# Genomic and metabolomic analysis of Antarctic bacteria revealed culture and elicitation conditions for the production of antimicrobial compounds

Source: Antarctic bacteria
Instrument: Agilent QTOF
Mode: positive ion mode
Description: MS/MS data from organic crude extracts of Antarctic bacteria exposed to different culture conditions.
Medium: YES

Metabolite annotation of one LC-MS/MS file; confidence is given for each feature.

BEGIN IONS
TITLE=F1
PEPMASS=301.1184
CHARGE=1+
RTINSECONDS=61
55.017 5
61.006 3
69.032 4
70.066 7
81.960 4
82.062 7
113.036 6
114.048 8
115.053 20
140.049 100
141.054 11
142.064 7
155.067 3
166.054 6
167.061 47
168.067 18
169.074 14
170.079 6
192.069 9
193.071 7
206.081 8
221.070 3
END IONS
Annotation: Ion C16H17N2O4+, likely [M+H]+ of C16H16N2O4; structure open. Class: Harmala alkaloids. Estimated probability 0.97.
Peaks:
- 55.017 = C3H3O+
- 69.032 = C4H5O+
- 70.066 = C4H8N+
- 113.036 = C4H5N2O2+
- 115.053 = C9H7+
- 140.049 = C10H6N+
- 142.064 = C10H8N+
- 167.061 = C11H7N2+
- 206.081 = C11H12NO3+ (loss of C5H5NO)
Possible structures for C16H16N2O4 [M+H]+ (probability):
- 3,4,5-trihydroxy-1-(9H-pyrido[3,4-b]indol-1-yl)pentan-1-one, O=C(CC(O)C(O)CO)c1nccc2c1[nH]c1ccccc12 47%
- O=C(c1nccc2c1[nH]c1ccccc12)C(O)CC(O)CO (in silico) 3%
- something else 50%

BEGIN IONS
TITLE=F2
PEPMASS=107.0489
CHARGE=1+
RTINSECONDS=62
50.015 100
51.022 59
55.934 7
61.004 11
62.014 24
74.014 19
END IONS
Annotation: The ion is C7H7O+. Estimated probability 0.99.
Peaks:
- 51.022 = C4H3+ (loss of C3H4O)

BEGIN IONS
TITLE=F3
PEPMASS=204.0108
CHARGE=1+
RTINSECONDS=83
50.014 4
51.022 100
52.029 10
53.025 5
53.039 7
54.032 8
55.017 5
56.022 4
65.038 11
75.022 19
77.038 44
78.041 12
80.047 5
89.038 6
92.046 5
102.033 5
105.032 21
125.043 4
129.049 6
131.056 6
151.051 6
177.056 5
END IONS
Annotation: The ion is best explained as C10H6NO2S+.
Peaks:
- 51.022 = C4H3+
- 89.038 = C7H5+
- 102.033 = C7H4N+
- 105.032 = C7H5O+ (loss of C3HNOS)

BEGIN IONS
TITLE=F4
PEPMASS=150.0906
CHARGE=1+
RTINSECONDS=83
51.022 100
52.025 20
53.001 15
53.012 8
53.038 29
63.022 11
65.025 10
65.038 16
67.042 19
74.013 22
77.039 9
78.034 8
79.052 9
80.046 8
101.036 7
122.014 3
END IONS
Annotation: Ion C9H12NO+, likely [M+H]+ of C9H11NO; structure open. Estimated probability 0.95.
Peaks:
- 51.022 = C4H3+ (loss of C5H9NO)
- 53.001 = C3HO+ (loss of C6H11N)
- 53.038 = C4H5+ (loss of C5H7NO)
- 63.022 = C5H3+ (loss of C4H9NO)
- 65.038 = C5H5+ (loss of C4H7NO)
- 77.039 = C6H5+ (loss of C3H7NO)
- 78.034 = C5H4N+ (loss of C4H8O)
Possible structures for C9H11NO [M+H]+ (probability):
- 4-(Dimethylamino)benzaldehyde, CN(C)c1ccc(C=O)cc1 44%
- something else 56%

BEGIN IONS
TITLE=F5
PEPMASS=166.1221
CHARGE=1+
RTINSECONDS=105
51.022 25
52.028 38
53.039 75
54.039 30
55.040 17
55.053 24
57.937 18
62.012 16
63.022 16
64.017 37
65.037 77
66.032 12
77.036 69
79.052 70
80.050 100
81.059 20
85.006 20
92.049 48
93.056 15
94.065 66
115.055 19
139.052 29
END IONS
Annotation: The ion is C10H16NO+. Estimated probability 0.91.
Peaks:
- 51.022 = C4H3+
- 53.039 = C4H5+
- 55.053 = C4H7+
- 63.022 = C5H3+
- 64.017 = C4H2N+
- 66.032 = C4H4N+
- 80.050 = C5H6N+ (loss of C5H10O)
- 92.049 = C6H6N+ (loss of C4H10O)
- 94.065 = C6H8N+ (loss of C4H8O)

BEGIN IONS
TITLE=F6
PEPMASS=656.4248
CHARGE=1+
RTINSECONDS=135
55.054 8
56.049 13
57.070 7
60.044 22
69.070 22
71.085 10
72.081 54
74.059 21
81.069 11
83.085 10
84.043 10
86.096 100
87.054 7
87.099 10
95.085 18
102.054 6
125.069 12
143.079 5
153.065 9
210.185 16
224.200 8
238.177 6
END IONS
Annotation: The ion is C32H58N5O9+. Estimated probability 0.94.
Peaks:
- 55.054 = C4H7+
- 56.049 = C3H6N+
- 57.070 = C4H9+
- 60.044 = C2H6NO+
- 69.070 = C5H9+
- 71.085 = C5H11+
- 72.081 = C4H10N+
- 74.059 = C3H8NO+
- 81.069 = C6H9+
- 83.085 = C6H11+
- 86.096 = C5H12N+
- 87.054 = C3H7N2O+
- 95.085 = C7H11+
- 153.065 = C7H9N2O2+
- 210.185 = C13H24NO+
- 224.200 = C14H26NO+

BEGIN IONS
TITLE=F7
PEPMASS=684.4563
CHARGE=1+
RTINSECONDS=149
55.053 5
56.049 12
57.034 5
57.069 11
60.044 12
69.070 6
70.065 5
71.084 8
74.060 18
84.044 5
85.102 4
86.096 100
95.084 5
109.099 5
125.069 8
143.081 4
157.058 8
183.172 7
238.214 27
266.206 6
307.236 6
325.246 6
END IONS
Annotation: The ion is C34H62N5O9+. Estimated probability 0.97.
Peaks:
- 55.053 = C4H7+
- 56.049 = C3H6N+
- 57.034 = C3H5O+
- 57.069 = C4H9+
- 60.044 = C2H6NO+
- 69.070 = C5H9+
- 70.065 = C4H8N+
- 71.084 = C5H11+
- 74.060 = C3H8NO+
- 84.044 = C4H6NO+
- 85.102 = C6H13+
- 86.096 = C5H12N+
- 95.084 = C7H11+
- 143.081 = C6H11N2O2+
- 266.206 = C11H28N3O4+

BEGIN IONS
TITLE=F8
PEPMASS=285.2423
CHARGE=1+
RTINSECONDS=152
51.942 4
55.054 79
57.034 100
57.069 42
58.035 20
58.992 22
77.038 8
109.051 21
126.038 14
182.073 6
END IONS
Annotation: The ion is C17H33O3+. Estimated probability 0.96.
Peaks:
- 55.054 = C4H7+
- 57.034 = C3H5O+
- 57.069 = C4H9+
- 77.038 = C6H5+
